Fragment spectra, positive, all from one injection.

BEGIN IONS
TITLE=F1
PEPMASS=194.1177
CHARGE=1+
194.1176 999 C11H16NO2+ precursor
178.0498 97
150.0550 66 C8H8NO2+ loss of C3H8
136.0476 47
135.0441 548 C8H7O2+ loss of C3H9N
109.9589 21
107.0497 29 C7H7O+ loss of C4H9NO
89.0603 21
END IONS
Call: Composition C11H16NO2+; not identified further. RT = 91 s.
Possible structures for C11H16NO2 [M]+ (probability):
(4-carboxyphenyl)methyl-trimethylazanium, C[N+](C)(C)Cc1ccc(C(=O)O)cc1, p=0.15
C[N+](C)(C)CC(=O)c1ccc(O)cc1 (in silico), p=0.07
none of these, p=0.78

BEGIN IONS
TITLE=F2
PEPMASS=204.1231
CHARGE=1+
204.1228 155 C9H18NO4+ precursor
181.9531 101
163.9424 108
158.0811 430 C7H12NO3+ loss of C2H6O
144.1019 316 C7H14NO2+ loss of C2H4O2
139.9839 98
130.0865 421 C6H12NO2+ loss of C3H6O2
102.0646 81
101.0601 999 C5H9O2+
88.0771 77
87.0446 866 C4H7O2+
86.0606 121 C4H8NO+
END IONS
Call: Composition C9H18NO4+; not identified further. Class: Carboxylic acids and derivatives. RT = 91 s

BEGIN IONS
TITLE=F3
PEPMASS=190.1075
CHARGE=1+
190.1074 95 C8H16NO4+ precursor
167.9769 219
139.9821 139
131.0899 42
130.0863 564 C6H12NO2+ loss of C2H4O2
116.9664 91
105.9633 72
88.0762 37
88.0478 52
87.0446 999 C4H7O2+
END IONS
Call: Composition C8H16NO4+; not identified further. Class: Carboxylic acids and derivatives. RT = 92 s

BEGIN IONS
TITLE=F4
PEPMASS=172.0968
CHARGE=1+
172.0967 246 C8H14NO3+ precursor
155.0703 173 C8H11O3+ loss of NH3
150.0141 42
149.9423 31
148.9771 213
130.9665 88
129.0547 124 C6H9O3+ loss of C2H5N
127.0769 31
125.9613 70
111.0443 179 C6H7O2+ loss of C2H7NO
101.0601 97 C5H9O2+ loss of C3H5NO
100.1134 31
89.0715 98
88.0479 42
87.0446 999 C4H7O2+ loss of C4H7NO
86.0615 43
83.0497 76 C5H7O+ loss of C3H7NO2
END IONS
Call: Composition C8H14NO3+; not identified further. May be an in-source fragment. RT = 92 s

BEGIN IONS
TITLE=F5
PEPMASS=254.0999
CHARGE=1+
254.0995 186 C10H17NNaO5+ precursor
250.9424 82
232.9318 57
213.9261 94
186.1154 297
173.1002 92
172.0968 999 C8H14NO3+ loss of C2H3NaO2
101.0602 168 C5H9O2+
87.0445 521 C4H7O2+
86.0615 58
END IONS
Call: Ion C10H17NNaO5+, likely [M+Na]+ of C10H17NO5; structure open. Class: Carboxylic acids and derivatives. Another ion of the same compound would help confirm this. RT = 92 s

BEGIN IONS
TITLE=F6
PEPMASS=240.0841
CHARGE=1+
240.0863 54 C9H15NNaO5+ precursor
217.9595 392
194.9438 465
190.0038 45
173.1028 167
172.0966 999 C8H14NO3+ loss of CHNaO2
159.9713 51
158.0835 241
133.0874 47 C6H13O3+
92.0457 35
89.0610 70 C4H9O2+
87.0446 839 C4H7O2+
84.9611 58
END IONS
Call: Ion C9H15NNaO5+, likely [M+Na]+ of C9H15NO5; structure open. Class: Carboxylic acids and derivatives. Another ion of the same compound would help confirm this. RT = 94 s

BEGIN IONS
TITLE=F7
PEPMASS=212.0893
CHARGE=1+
212.0926 317 C8H15NNaO4+ precursor
144.1034 32
144.0675 81
131.0912 109
130.0864 999 C6H12NO2+ loss of C2H3NaO2
88.0771 73
END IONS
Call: Ion C8H15NNaO4+, likely [M+Na]+ of C8H15NO4; structure open. Class: Carboxylic acids and derivatives. RT = 95 s.
Possible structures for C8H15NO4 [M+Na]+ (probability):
CC(=O)OCCN(CCO)C(C)=O (in silico), p=0.20
2-(2-acetyloxyethylamino)ethyl acetate, CC(=O)OCCNCCOC(C)=O, p=0.04
none of these, p=0.76

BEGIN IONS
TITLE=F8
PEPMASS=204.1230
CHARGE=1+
204.1230 216 C9H18NO4+ precursor
181.9529 97
163.9422 86
159.0866 43
158.0811 699 C7H12NO3+ loss of C2H6O
144.1018 352 C7H14NO2+ loss of C2H4O2
139.9841 107
131.0906 30
130.0864 484 C6H12NO2+ loss of C3H6O2
128.9520 40
102.0640 35
101.0601 938 C5H9O2+
88.0768 72 C4H10NO+
88.0486 33
87.0446 999 C4H7O2+
86.0615 167
END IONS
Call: Composition C9H18NO4+; not identified further. Class: Carboxylic acids and derivatives. RT = 97 s

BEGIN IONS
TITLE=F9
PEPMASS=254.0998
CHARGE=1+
254.1002 171 C10H17NNaO5+ precursor
250.9422 120
232.9322 158
213.9227 166
204.9348 50
194.0805 35
187.1182 51
186.1124 731 C9H16NO3+ loss of CHNaO2
176.9402 38
173.1027 131
172.0968 999 C8H14NO3+ loss of C2H3NaO2
158.0825 48 C7H12NO3+ loss of C3H5NaO2
101.0602 398 C5H9O2+
90.9782 38
87.0446 789 C4H7O2+
86.0614 33
84.9610 56
END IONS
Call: Ion C10H17NNaO5+, likely [M+Na]+ of C10H17NO5; structure open. Class: Carboxylic acids and derivatives. Another ion of the same compound would help confirm this. RT = 98 s

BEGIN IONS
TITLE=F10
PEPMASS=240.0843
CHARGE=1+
240.0844 70 C9H15NNaO5+ precursor
217.9594 43
194.9434 44
173.1005 111
172.0968 999 C8H14NO3+ loss of CHNaO2
172.0759 32
158.0811 242 C7H12NO3+ loss of C2H3NaO2
88.0481 41
87.0446 545 C4H7O2+
86.0606 44 C4H8NO+
END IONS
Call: Ion C9H15NNaO5+, likely [M+Na]+ of C9H15NO5; structure open. Class: Carboxylic acids and derivatives. Another ion of the same compound would help confirm this. RT = 99 s

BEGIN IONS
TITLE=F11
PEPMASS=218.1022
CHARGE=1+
194.9437 109
173.0835 43
172.0969 142 C8H14NO3+ loss of CH2O2
159.0846 99
158.0812 999 C7H12NO3+ loss of C2H4O2
155.0704 83 C8H11O3+ loss of CH5NO2
144.1023 47 C7H14NO2+ loss of C2H2O3
112.0774 33
111.0459 41
101.0601 96 C5H9O2+
87.0446 506 C4H7O2+
86.0606 172 C4H8NO+
END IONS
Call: Ion C9H16NO5+, likely [M+H]+ of C9H15NO5; structure open. Class: Carboxylic acids and derivatives. RT = 102 s.
Possible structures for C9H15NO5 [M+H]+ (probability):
2-[2-acetyloxyethyl(formyl)amino]ethyl acetate, CC(=O)OCCN(C=O)CCOC(C)=O, p=0.11
none of these, p=0.89

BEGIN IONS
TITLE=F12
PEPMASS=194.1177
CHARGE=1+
194.1176 999 C11H16NO2+ precursor
178.0499 94
150.0549 66 C8H8NO2+ loss of C3H8
136.0476 55
135.0441 480 C8H7O2+ loss of C3H9N
109.9590 20
107.0493 35 C7H7O+ loss of C4H9NO
89.0604 24
END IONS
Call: Composition C11H16NO2+; not identified further. RT = 102 s.
Possible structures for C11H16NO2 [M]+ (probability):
(4-carboxyphenyl)methyl-trimethylazanium, C[N+](C)(C)Cc1ccc(C(=O)O)cc1, p=0.15
C[N+](C)(C)CC(=O)c1ccc(O)cc1 (in silico), p=0.07
none of these, p=0.78

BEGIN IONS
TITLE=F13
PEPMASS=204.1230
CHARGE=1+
204.1224 229 C9H18NO4+ precursor
181.9529 84
163.9425 108
160.0986 36
159.0865 72
158.0812 709 C7H12NO3+ loss of C2H6O
147.0818 45
144.1019 348 C7H14NO2+ loss of C2H4O2
139.9838 98
131.0911 82
130.0863 695 C6H12NO2+ loss of C3H6O2
102.0643 45
101.0601 939 C5H9O2+
88.0768 78 C4H10NO+
88.0483 33
87.0446 999 C4H7O2+
86.0606 200 C4H8NO+
END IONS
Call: Composition C9H18NO4+; not identified further. Class: Carboxylic acids and derivatives. RT = 102 s

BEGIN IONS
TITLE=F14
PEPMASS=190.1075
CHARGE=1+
190.1074 94 C8H16NO4+ precursor
167.9795 234
167.9645 32
166.9812 32
139.9840 148
131.0898 48
130.0864 589 C6H12NO2+ loss of C2H4O2
116.9664 95
105.9634 78
101.0602 36
88.0764 38
88.0480 43
87.0446 999 C4H7O2+
END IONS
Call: Composition C8H16NO4+; not identified further. Class: Carboxylic acids and derivatives. RT = 103 s

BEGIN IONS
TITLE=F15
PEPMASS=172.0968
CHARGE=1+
172.0967 306 C8H14NO3+ precursor
155.0702 228 C8H11O3+ loss of NH3
150.0162 34
149.9421 36
148.9772 219
130.9681 81
129.0547 139 C6H9O3+ loss of C2H5N
125.9627 66
111.0443 179 C6H7O2+ loss of C2H7NO
107.9522 44
101.0602 123 C5H9O2+ loss of C3H5NO
100.1126 57 C6H14N+ loss of C2O3
89.0715 115
88.0479 57
87.0446 999 C4H7O2+ loss of C4H7NO
86.0614 49
83.0497 97 C5H7O+ loss of C3H7NO2
END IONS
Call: Composition C8H14NO3+; not identified further. RT = 103 s

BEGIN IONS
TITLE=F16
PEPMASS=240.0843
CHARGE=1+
240.0880 80 C9H15NNaO5+ precursor
217.9603 37
194.9436 51
173.1004 106
172.0968 999 C8H14NO3+ loss of CHNaO2
172.0759 35
159.0867 33
158.0811 263 C7H12NO3+ loss of C2H3NaO2
88.0489 36
87.0446 685 C4H7O2+
86.0614 38
END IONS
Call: Ion C9H15NNaO5+, likely [M+Na]+ of C9H15NO5; structure open. Class: Carboxylic acids and derivatives. Another ion of the same compound would help confirm this. RT = 104 s

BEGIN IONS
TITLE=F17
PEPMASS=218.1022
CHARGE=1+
194.9435 86
172.0966 152 C8H14NO3+ loss of CH2O2
159.0845 93
158.0812 999 C7H12NO3+ loss of C2H4O2
155.0704 64 C8H11O3+ loss of CH5NO2
130.0881 36
101.0602 53 C5H9O2+
87.0446 537 C4H7O2+
86.0606 180 C4H8NO+
END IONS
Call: Ion C9H16NO5+, likely [M+H]+ of C9H15NO5; structure open. Class: Carboxylic acids and derivatives. RT = 107 s.
Possible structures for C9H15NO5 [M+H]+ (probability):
2-[2-acetyloxyethyl(formyl)amino]ethyl acetate, CC(=O)OCCN(C=O)CCOC(C)=O, p=0.11
none of these, p=0.89

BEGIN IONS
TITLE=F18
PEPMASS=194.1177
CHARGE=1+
194.1176 999 C11H16NO2+ precursor
178.0499 97
150.0550 72 C8H8NO2+ loss of C3H8
136.0475 56
135.0441 499 C8H7O2+ loss of C3H9N
109.9590 24
107.0494 33 C7H7O+ loss of C4H9NO
89.0602 17
END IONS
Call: Composition C11H16NO2+; not identified further. RT = 107 s.
Possible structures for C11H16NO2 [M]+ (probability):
(4-carboxyphenyl)methyl-trimethylazanium, C[N+](C)(C)Cc1ccc(C(=O)O)cc1, p=0.15
C[N+](C)(C)CC(=O)c1ccc(O)cc1 (in silico), p=0.07
none of these, p=0.78

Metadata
Instrument: Q-Exactive
Sample metadata: method: Q-Exactive LC-MS/MS; run type: blank
Title: 3D-Maize I
